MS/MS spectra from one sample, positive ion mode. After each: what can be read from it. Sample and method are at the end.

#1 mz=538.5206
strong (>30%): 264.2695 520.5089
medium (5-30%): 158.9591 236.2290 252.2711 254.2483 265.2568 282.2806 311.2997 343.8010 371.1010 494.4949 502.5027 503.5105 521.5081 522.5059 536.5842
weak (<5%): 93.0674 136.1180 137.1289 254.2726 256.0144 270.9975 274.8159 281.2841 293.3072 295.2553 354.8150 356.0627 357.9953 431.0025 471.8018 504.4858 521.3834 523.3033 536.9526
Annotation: Level 3: Cer 18:1;O2/16:0 | C34H67NO3 | [M+H]+. Retention 595 s.

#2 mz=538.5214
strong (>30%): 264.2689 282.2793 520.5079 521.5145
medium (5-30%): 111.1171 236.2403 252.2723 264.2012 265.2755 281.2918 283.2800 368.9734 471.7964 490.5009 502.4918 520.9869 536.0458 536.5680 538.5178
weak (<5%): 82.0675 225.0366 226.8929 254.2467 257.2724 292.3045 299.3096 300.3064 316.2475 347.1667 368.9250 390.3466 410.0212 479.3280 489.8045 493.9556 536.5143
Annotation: Fragments are those of a ceramide. Mass fits Cer 18:1;O2/16:0, C34H67NO3, as [M+H]+. Retention 593 s.

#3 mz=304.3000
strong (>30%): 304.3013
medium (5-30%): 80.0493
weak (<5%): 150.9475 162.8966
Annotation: Composition C21H38N+; not identified further. Class: Pyridines and derivatives. Retention 511 s.

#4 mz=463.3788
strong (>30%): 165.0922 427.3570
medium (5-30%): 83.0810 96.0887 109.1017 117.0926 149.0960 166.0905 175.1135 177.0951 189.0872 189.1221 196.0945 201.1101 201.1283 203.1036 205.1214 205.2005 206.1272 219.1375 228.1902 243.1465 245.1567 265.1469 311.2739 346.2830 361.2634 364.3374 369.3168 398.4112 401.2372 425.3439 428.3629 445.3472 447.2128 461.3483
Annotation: Composition C29H51O4+; not identified further. Retention 446 s.

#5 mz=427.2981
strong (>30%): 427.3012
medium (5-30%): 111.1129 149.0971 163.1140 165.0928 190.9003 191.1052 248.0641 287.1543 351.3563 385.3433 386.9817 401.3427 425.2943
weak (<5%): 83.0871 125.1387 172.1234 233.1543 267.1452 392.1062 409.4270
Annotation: No confident match or formula. Retention 571 s.

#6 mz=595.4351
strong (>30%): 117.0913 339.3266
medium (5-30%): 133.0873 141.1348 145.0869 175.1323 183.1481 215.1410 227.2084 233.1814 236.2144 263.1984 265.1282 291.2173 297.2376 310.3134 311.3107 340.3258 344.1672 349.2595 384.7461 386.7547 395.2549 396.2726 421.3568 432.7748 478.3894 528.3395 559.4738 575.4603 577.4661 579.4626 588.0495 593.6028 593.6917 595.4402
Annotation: Composition C36H60NaO5+; not identified further. Another ion of the same compound would help confirm this. Retention 519 s.

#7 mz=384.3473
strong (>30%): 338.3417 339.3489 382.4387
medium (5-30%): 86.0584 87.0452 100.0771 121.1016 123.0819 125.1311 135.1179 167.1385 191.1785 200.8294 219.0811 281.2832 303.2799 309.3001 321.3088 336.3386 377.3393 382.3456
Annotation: Composition C23H46NO3+; not identified further. Retention 461 s.

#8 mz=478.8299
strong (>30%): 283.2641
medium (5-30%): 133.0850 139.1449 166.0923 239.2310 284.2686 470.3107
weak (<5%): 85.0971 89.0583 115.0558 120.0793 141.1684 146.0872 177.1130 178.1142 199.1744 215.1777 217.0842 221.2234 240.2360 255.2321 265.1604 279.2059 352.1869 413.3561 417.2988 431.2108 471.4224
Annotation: No confident match or formula. Retention 443 s.

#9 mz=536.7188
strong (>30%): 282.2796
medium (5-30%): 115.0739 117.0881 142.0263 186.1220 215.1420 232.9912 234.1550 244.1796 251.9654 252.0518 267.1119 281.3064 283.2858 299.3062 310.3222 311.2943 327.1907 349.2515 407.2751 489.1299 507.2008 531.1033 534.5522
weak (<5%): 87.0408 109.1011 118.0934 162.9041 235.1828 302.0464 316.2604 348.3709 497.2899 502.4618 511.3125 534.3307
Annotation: Unassigned. Retention 526 s.

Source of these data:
Sample origin: Homo sapiens
Acquired on: maXis
Study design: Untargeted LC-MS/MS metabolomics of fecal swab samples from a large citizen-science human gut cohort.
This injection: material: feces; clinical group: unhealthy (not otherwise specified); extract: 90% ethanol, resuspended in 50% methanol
Dataset: AmericanGut3K dataset
MassIVE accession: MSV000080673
